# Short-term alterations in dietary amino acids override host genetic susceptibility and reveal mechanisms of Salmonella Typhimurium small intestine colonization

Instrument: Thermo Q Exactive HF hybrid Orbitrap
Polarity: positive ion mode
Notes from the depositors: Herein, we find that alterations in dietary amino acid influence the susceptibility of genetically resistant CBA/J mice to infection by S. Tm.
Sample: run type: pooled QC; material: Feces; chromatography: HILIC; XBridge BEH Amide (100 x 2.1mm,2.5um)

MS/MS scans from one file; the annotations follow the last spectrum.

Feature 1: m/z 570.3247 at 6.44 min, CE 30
70.0652	46	C4H8N+
72.0808	14	C4H10N+
129.0656	5	C5H9N2O2+
155.0818	7	C7H11N2O2+
157.0974	6	C7H13N2O2+
183.1130	10	C9H15N2O2+
186.0875	17	C7H12N3O3+
215.1392	100	C10H19N2O3+
229.1299	12	C9H17N4O3+
257.1249	22	C10H17N4O4+
311.1718	5	C14H23N4O4+
328.1983	28	C14H26N5O4+
356.1930	53	C15H26N5O5+
570.3292	26	C25H44N7O8+ precursor
Feature 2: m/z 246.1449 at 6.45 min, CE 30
86.0969	100	C5H12N+
87.0557	34	C3H7N2O+
115.0500	15	C4H7N2O2+
129.1022	27	C6H13N2O+
132.1019	62	C6H14NO2+
141.1023	21	C7H13N2O+
143.1180	45	C7H15N2O+
166.0865	26	C9H12NO2+ loss of CH8N2O2
187.1079	20	C8H15N2O3+ loss of C2H5NO
189.1236	18	C8H17N2O3+ loss of C2H3NO
200.1399	14	C9H18N3O2+ loss of CH2O2
212.0918	34
228.0689	21
229.1186	26	C10H17N2O4+ loss of NH3
Feature 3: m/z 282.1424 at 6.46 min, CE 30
98.0213	1	C2H5NNaO2+
120.0810	5	C8H10N+
121.0846	3
132.0809	2	C9H10N+
140.0686	2	C5H11NNaO2+
144.0809	1	C10H10N+
150.0777	1
151.0482	3	C5H8N2NaO2+
152.0321	1	C5H7NNaO3+
169.0583	6	C5H10N2NaO3+
183.0742	19	C6H12N2NaO3+ loss of C5H9NO
211.1060	1	C8H16N2NaO3+ loss of C3H5NO
264.1233	14
282.1426	100	C11H21N3NaO4+ precursor
Feature 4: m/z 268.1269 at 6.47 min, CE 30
67.0326	1
98.0215	1
112.0370	2	C3H7NNaO2+
138.0160	1
154.0841	1
155.0429	26	C4H8N2NaO3+
179.0794	1
197.0899	5	C7H14N2NaO3+ loss of C3H5NO
250.1164	1
268.1269	100	C10H19N3NaO4+ precursor
Feature 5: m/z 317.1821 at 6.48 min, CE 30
86.0969	100	C5H12N+
113.0709	13	C5H9N2O+
124.0394	15	C6H6NO2+
132.1020	14	C6H14NO2+
141.0659	23	C6H9N2O2+
143.0314	12
158.0926	61	C6H12N3O2+
186.0875	60	C7H12N3O3+
189.1238	16	C8H17N2O3+
197.0979	19
200.1396	24	C9H18N3O2+
203.1390	16	C9H19N2O3+
237.1260	13
283.1285	16
Feature 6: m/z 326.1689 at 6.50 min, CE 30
112.0367	1	C3H7NNaO2+
132.0807	3	C9H10N+
142.0478	7	C4H9NNaO3+
152.0319	4	C5H7NNaO3+
178.0865	4	C10H12NO2+
195.1138	1	C10H15N2O2+
225.1212	1	C9H18N2NaO3+
227.0999	2	C8H16N2NaO4+ loss of C5H9NO
237.1226	2
255.1316	9	C10H20N2NaO4+ loss of C3H5NO
280.1183	3
282.1420	2	C11H21N3NaO4+ loss of C2H4O
308.1589	2	C13H23N3NaO4+ loss of H2O
326.1688	100	C13H25N3NaO5+ precursor
Feature 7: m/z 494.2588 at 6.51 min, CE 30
54.9153	3
142.0480	1	C4H9NNaO3+
209.0899	2	C8H14N2NaO3+
264.1321	1	C11H19N3NaO3+
266.1115	2	C10H17N3NaO4+
280.1634	4	C12H23N3NaO3+
282.1426	6	C11H21N3NaO4+
308.1581	2	C13H23N3NaO4+
326.1688	8	C13H25N3NaO5+
379.1953	21	C16H28N4NaO5+
405.2144	1	C20H29N4O5+ loss of CH8NNaO2
423.2217	15	C18H32N4NaO6+ loss of C3H5NO
450.2322	6	C19H33N5NaO6+ loss of C2H4O
494.2589	100	C21H37N5NaO7+ precursor
Feature 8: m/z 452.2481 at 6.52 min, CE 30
123.0531	1
151.0480	6	C5H8N2NaO2+
152.0320	5	C5H7NNaO3+
169.0585	12	C5H10N2NaO3+
225.1209	5	C9H18N2NaO3+
240.0955	1
307.1737	3	C13H24N4NaO3+
308.1582	9	C13H23N3NaO4+
335.1700	2	C14H24N4NaO4+
336.1529	7	C14H23N3NaO5+
353.1797	38	C14H26N4NaO5+ loss of C5H9NO
381.2113	1
452.2484	100	C19H35N5NaO6+ precursor
Feature 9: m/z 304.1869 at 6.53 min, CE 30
72.0808	10	C4H10N+
74.0600	26	C3H8NO+
84.0813	11	C5H10N+
86.0969	100	C5H12N+
142.1231	11	C8H16NO+
157.1337	21	C8H17N2O+
173.0918	9	C7H13N2O3+
185.1282	9	C9H17N2O2+
187.1086	6	C8H15N2O3+
187.1445	29	C9H19N2O2+
191.1028	44	C7H15N2O4+
215.1393	49	C10H19N2O3+ loss of C3H7NO2
286.1755	8	C13H24N3O4+ loss of H2O
304.1886	8	C13H26N3O5+ precursor
Feature 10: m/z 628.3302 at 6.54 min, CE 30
70.0652	38	C4H8N+
72.0808	5	C4H10N+
127.0866	6	C6H11N2O+
132.1021	3
155.0816	20	C7H11N2O2+
159.0766	3
186.1241	8	C8H16N3O2+
187.0713	5	C7H11N2O4+
197.1288	5	C10H17N2O2+
243.1341	6	C11H19N2O4+
256.1294	3
284.1242	18	C12H18N3O5+
397.2094	3
415.2188	100	C18H31N4O7+
Feature 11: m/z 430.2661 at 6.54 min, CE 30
84.0449	37	C4H6NO+
86.0969	100	C5H12N+
89.0713	20	C3H9N2O+
101.0711	100	C4H9N2O+
157.1338	25	C8H17N2O+
183.1133	38	C9H15N2O2+
185.1285	39	C9H17N2O2+
200.1032	37	C8H14N3O3+
228.1346	99	C10H18N3O3+
229.1186	66	C10H17N2O4+
246.1451	92	C10H20N3O4+
313.1871	69	C14H25N4O4+
317.1823	31	C13H25N4O5+
430.2686	19	C19H36N5O6+ precursor
Feature 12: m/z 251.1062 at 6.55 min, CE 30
56.0498	13	C3H6N+
74.0601	100	C3H8NO+
81.0455	3
84.0450	8	C4H6NO+
104.0531	13	C4H10NS+
122.0712	12
133.0318	11	C5H9O2S+ (*C(CCSC)C(=O)O)
150.0585	67	C5H12NO2S+ (*NC(CCSC)C(=O)O)
157.0975	8	C7H13N2O2+ loss of C2H6O2S
190.0534	20	C7H12NO3S+ loss of C2H7NO
203.1037	3	C8H15N2O4+ loss of CH4S
205.1006	8	C8H17N2O2S+ loss of CH2O2
209.0041	3
233.0961	6	C9H17N2O3S+ loss of H2O

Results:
1 (570.3247): C25H44N7O8+; most likely C25H43N7O8 as [M+H]+. No structure assigned. Likely class: Polypeptides.
Possible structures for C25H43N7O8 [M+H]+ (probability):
CC(N)C(=O)NCC(=O)NCC(=O)NC(C)C(=O)NC(C(=O)N1CCCC1C(=O)NC(C(=O)O)C(C)C)C(C)C (in silico) (7%)
CC(NC(=O)CN)C(=O)NCC(=O)NC(C)C(=O)NC(C(=O)N1CCCC1C(=O)NC(C(=O)O)C(C)C)C(C)C (in silico) (3%)
none of these (90%)
2 (246.1449): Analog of aspartylleucine (CC(C)CC(NC(=O)C(N)CC(=O)O)C(=O)O); mass difference -0.9840, +HN -O. That gives C10H19N3O4 ([M+H]+). The formula is firmer than the structure.
3 (282.1424): C11H21N3NaO4+; most likely C11H21N3O4 as [M+Na]+. No structure assigned. Likely class: Carboxylic acids and derivatives. Another ion of the same compound would help confirm this.
4 (268.1269): C10H19N3NaO4+; most likely C10H19N3O4 as [M+Na]+. No structure assigned. (p = 0.99)
5 (317.1821): Composition C13H25N4O5+; not identified further. Likely class: Polypeptides. (p = 1.00) Possibly an in-source product of 11.
6 (326.1689): C13H25N3NaO5+; most likely C13H25N3O5 as [M+Na]+. No structure assigned.
7 (494.2588): C21H37N5NaO7+; most likely C21H37N5O7 as [M+Na]+. No structure assigned. Likely class: Polypeptides.
8 (452.2481): C19H35N5NaO6+; most likely C19H35N5O6 as [M+Na]+. No structure assigned.
9 (304.1869): C13H26N3O5+; most likely C13H25N3O5 as [M+H]+. No structure assigned. Likely class: Polypeptides. (p = 0.96).
Possible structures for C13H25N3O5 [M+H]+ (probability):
Ile-Thr-Ala, CCC(C)C(N)C(=O)NC(C(=O)NC(C)C(=O)O)C(C)O (45%)
Leu-Thr-Ala, CC(C)CC(N)C(=O)NC(C(=O)NC(C)C(=O)O)C(C)O (6%)
none of these (49%)
10 (628.3302): C27H46N7O10+; most likely C27H45N7O10 as [M+H]+. No structure assigned. Likely class: Carboxylic acids and derivatives. (p = 0.92)
11 (430.2661): C19H36N5O6+; most likely C19H35N5O6 as [M+H]+. No structure assigned. Likely class: Carboxylic acids and derivatives.
Possible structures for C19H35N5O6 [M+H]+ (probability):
CCC(C)C(N)C(=O)NC(C)C(=O)NC(CCC(N)=O)C(=O)NC(C(=O)O)C(C)C (in silico) (20%)
none of these (80%)
12 (251.1062): Putatively Thr-Met (C9H18N2O4S, [M+H]+): CSCCC(NC(=O)C(N)C(C)O)C(=O)O. (Organic acids and derivatives > Carboxylic acids and derivatives)
